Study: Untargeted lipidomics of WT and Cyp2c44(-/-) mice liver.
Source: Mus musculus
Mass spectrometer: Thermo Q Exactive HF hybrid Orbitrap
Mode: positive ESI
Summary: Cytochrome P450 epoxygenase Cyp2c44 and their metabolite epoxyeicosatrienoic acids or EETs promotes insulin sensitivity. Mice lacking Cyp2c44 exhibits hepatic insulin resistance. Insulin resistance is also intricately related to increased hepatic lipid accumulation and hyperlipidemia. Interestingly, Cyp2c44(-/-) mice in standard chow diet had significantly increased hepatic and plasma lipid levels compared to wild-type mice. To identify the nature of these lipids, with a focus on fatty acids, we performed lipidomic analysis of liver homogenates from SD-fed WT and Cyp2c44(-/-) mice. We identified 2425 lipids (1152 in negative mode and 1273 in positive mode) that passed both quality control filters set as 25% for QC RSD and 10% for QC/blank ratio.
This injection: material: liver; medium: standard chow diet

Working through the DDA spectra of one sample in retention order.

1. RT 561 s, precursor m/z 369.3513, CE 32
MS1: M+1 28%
57.0701:6[C4H9+] 69.0698:7[C5H9+] 81.0698:14[C6H9+] 95.0854:13[C7H11+] 109.1011:12[C8H13+] 135.1165:11[C10H15+] 147.1167:16[C11H15+] 149.1321:6[C11H17+] 161.1323:15[C12H17+] 369.3512:100[C27H45+ (precursor)]
Result: The ion is C27H45+. Class: Steroids and steroid derivatives. May be an in-source fragment.

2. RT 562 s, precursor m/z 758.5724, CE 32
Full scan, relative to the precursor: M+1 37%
60.0808:4 71.0728:2 81.0697:1 86.0963:20[C5H12N+] 95.0856:1 104.1069:1 124.9995:11[C2H6O4P+] 184.0729:100[C5H15NO4P+] 197.0805:3 758.5702:22[C42H81NO8P+ (precursor)]
Result: Fragments are those of a phosphatidylcholine. Mass fits PC 34:2, C42H80NO8P, as [M+H]+.

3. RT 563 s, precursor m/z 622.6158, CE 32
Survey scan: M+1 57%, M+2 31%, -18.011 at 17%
67.0541:4[C5H7+] 82.0650:12[C5H8N+] 95.0852:4[C7H11+] 236.2369:4[C16H30N+] 250.2527:18[C17H32N+] 252.2684:8[C17H34N+] 264.2682:100[C18H34N+] 282.2789:12[C18H36NO+] 586.5913:9[C40H76NO+ (loss of 2 H2O)] 604.6021:69[C40H78NO2+ (loss of H2O)]
Result: Head-group and chain ions give ceramide: Cer 18:1;O2/22:0, C40H79NO3, [M+H]+. Double-bond positions are not determined.

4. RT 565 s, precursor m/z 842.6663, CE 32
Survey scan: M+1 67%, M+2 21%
81.0698:24[C6H9+] 86.0963:16[C5H12N+] 95.0854:15[C7H11+] 121.1010:9 124.9996:11[C2H6O4P+] 184.0729:100[C5H15NO4P+] 185.0766:10 195.0354:10 197.0804:33[C10H13O4+] 793.6149:11
Result: Level 3: PC 40:2 | C48H92NO8P | [M+H]+.

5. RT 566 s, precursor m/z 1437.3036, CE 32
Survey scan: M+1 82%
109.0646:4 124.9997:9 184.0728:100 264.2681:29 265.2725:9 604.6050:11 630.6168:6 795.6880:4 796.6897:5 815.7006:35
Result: No confident match or formula.

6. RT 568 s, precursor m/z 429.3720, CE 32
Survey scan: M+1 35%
57.0700:9[C4H9+] 71.0854:7[C5H11+] 149.0958:7[C10H13O+] 163.1113:11[C11H15O+] 165.0906:60[C10H13O2+] 177.0907:7[C11H13O2+] 191.1059:7[C12H15O2+] 205.1221:8[C13H17O2+] 219.1377:4[C14H19O2+] 429.3717:100[C29H49O2+ (precursor)]
Result: The ion is C29H49O2+. Class: Prenol lipids.
Candidates, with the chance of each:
- Cc1c(C)c2c(c(C)c1O)C=CC(C)(CCCC(C)CCCC(C)CCCC(C)C)O2 as [M+H]+ 12%
- Tocopherylquinone, CC1=C(C)C(=O)C(CCC(C)(O)CCCC(C)CCCC(C)CCCC(C)C)=C(C)C1=O as [M+H-H2O]+ 9%
- Cc1c(C)c2c(c(C)c1O)CCC(C)(CCCC(C)CCCC(C)CCCC(C)(C)O)O2 as [M+H-H2O]+ 4%
- 13-hydroxy-alpha-tocopherol, Cc1c(C)c2c(c(C)c1O)CCC(C)(CCCC(C)CCCC(C)CCCC(C)CO)O2 as [M+H-H2O]+ 3%
- something else 72%

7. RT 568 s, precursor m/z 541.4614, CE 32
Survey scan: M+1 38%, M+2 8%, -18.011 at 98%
95.0490:62[C6H7O+] 95.0853:16[C7H11+] 109.0646:14[C7H9O+] 119.0853:18[C9H11+] 197.1320:18[C15H17+] 211.1477:17[C16H19+] 215.1794:16[C16H23+] 267.2104:100[C20H27+] 285.2209:48[C20H29O+] 541.4575:21[C36H61O3+ (precursor)]
Result: The ion is C36H61O3+.

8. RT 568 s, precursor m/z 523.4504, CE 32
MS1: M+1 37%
123.1166:11 145.1010:23[C11H13+] 157.1011:7[C12H13+] 169.1008:8[C13H13+] 183.1165:8[C14H15+] 185.1321:7[C14H17+] 197.1319:13[C15H17+] 211.1478:19[C16H19+] 267.2105:100[C20H27+] 523.4496:24[C36H59O2+ (precursor)]
Result: The ion is C36H59O2+.
Candidates, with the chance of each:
- CCCCCCCCCCCCCCCC(=O)OCC=C(C)C=CC=C(C)C#CC1=C(C)CCCC1(C)C as [M+H]+ (in silico) 7%
- CCCCCCCCCCCCCCCC(=O)OCC=C(C)C(O)C#CC(C)=CCC1=C(C)CCCC1(C)C as [M+H-H2O]+ 3%
- something else 90%

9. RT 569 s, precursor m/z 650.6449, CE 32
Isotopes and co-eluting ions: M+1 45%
60.0444:19[C2H6NO+] 67.0542:11[C5H7+] 69.0698:9[C5H9+] 81.0698:12[C6H9+] 83.0854:7[C6H11+] 95.0853:12[C7H11+] 266.2839:21[C18H36N+] 284.2946:34[C18H38NO+] 632.6335:100[C42H82NO2+ (loss of H2O)] 650.6448:77[C42H84NO3+ (precursor)]
Result: The ion is C42H84NO3+. Class: Sphingolipids.

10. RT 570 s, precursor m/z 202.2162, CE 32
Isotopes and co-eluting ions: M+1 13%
57.0700:1 72.0806:1 86.0963:3 100.1119:7[C6H14N+] 128.1433:1 142.1588:78[C9H20N+ (loss of C3H8O)] 146.1537:3[C8H20NO+ (loss of C4H8)] 184.2055:4[C12H26N+ (loss of H2O)] 202.2159:100[C12H28NO+ (precursor)]
Result: Ion C12H28NO+, likely [M+H]+ of C12H27NO; structure open.
Candidates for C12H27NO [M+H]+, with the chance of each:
- 4-(dibutylamino)butan-2-ol, CCCCN(CCCC)CCC(C)O (in silico) 16%
- something else 84%

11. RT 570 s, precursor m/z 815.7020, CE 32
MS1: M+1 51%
60.0809:3 86.0963:16[C5H12N+] 104.1069:1 124.9996:9[C2H6O4P+] 184.0729:100[C5H15NO4P+] 184.1117:1 185.0766:1 815.7010:11[C47H96N2O6P+ (precursor)]
Result: Lipid: SM 42:1;O2 (C47H95N2O6P, [M+H]+).

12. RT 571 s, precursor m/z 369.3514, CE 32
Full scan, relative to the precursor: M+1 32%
81.0698:14[C6H9+] 83.0854:7[C6H11+] 95.0854:12[C7H11+] 109.1010:12[C8H13+] 135.1166:10[C10H15+] 147.1165:16[C11H15+] 149.1324:7[C11H17+] 161.1321:15[C12H17+] 175.1476:6[C13H19+] 369.3508:100[C27H45+ (precursor)]
Result: The ion is C27H45+. Class: Steroids and steroid derivatives.

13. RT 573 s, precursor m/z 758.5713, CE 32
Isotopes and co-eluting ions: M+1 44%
60.0808:4 71.0729:1 86.0963:20[C5H12N+] 104.1069:1 124.9995:12[C2H6O4P+] 184.0728:100[C5H15NO4P+] 758.5700:22[C42H81NO8P+ (precursor)]
Result: PC 34:2, C42H80NO8P, [M+H]+; phosphatidylcholine by its class-specific fragments.

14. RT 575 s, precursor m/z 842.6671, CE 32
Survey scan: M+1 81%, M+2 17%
67.0542:30[C5H7+] 69.0698:28[C5H9+] 81.0698:69[C6H9+] 93.0698:29[C7H9+] 95.0854:59[C7H11+] 107.0854:30[C8H11+] 109.1010:46[C8H13+] 121.1009:30 183.0648:100[C9H11O4+] 184.0729:68[C5H15NO4P+]
Result: Lipid: PC 40:2 (C48H92NO8P, [M+H]+). Sum composition; the individual chains are not resolved.

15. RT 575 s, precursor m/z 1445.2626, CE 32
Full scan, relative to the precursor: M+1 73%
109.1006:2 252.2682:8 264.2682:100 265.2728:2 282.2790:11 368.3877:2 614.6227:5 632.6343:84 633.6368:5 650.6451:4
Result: No confident match or formula.

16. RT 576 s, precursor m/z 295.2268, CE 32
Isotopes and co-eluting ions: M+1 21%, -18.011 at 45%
67.0542:19[C5H7+] 71.0855:19[C5H11+] 81.0698:24[C6H9+] 93.0698:21[C7H9+] 95.0854:19[C7H11+] 107.0854:17[C8H11+] 135.1166:19[C10H15+] 151.1116:22[C10H15O+] 179.1427:56[C12H19O+] 277.2161:100[C18H29O2+ (loss of H2O)]
Result: The ion is C18H31O3+.

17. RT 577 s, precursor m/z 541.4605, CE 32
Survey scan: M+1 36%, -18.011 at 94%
95.0490:59[C6H7O+] 95.0853:15[C7H11+] 109.0646:16[C7H9O+] 119.0853:18[C9H11+] 175.1479:14[C13H19+] 189.1633:15[C14H21+] 211.1479:17[C16H19+] 267.2105:100[C20H27+] 285.2209:53[C20H29O+] 541.4595:23[C36H61O3+ (precursor)]
Result: The ion is C36H61O3+.
Candidates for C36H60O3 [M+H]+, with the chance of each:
- CCCCCCCCCCCCCCCC(=O)OCC=C(C)C=CC=C(C)C=CC12OC1(C)CCCC2(C)C 16%
- something else 84%

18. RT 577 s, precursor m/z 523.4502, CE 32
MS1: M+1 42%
81.0697:9[C6H9+] 105.0697:9[C8H9+] 123.1165:20 145.1010:46[C11H13+] 157.1010:9[C12H13+] 169.1009:11[C13H13+] 197.1320:16[C15H17+] 211.1477:24[C16H19+] 267.2104:100[C20H27+] 523.4501:24[C36H59O2+ (precursor)]
Result: The ion is C36H59O2+.
Candidates, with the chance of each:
- CCCCCCCCCCCCCCCC(=O)OCC=C(C)C=CC=C(C)C#CC1=C(C)CCCC1(C)C as [M+H]+ (in silico) 7%
- CCCCCCCCCCCCCCCC(=O)OCC=C(C)C(O)C#CC(C)=CCC1=C(C)CCCC1(C)C as [M+H-H2O]+ 3%
- something else 90%

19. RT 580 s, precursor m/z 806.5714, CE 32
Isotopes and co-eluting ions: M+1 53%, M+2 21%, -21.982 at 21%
57.0700:1 60.0808:4 71.0729:1 86.0963:20[C5H12N+] 95.0854:1 98.9840:1 104.1067:1 124.9995:11[C2H6O4P+] 184.0728:100[C5H15NO4P+] 806.5699:19[C46H81NO8P+ (precursor)]
Result: Fragments are those of a phosphatidylcholine. Mass fits PC 38:6, C46H80NO8P, as [M+H]+. Sum composition; the individual chains are not resolved.

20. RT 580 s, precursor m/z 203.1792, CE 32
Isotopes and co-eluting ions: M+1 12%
69.0698:13[C5H9+] 95.0853:19[C7H11+] 105.0697:29[C8H9+ (loss of C7H14)] 109.1010:17[C8H13+ (loss of C7H10)] 119.0853:36[C9H11+ (loss of C6H12)] 121.1010:23 133.1008:23[C10H13+ (loss of C5H10)] 143.1622:17 147.1165:68[C11H15+ (loss of C4H8)] 203.1791:100[C15H23+ (precursor)]
Result: The ion is C15H23+.
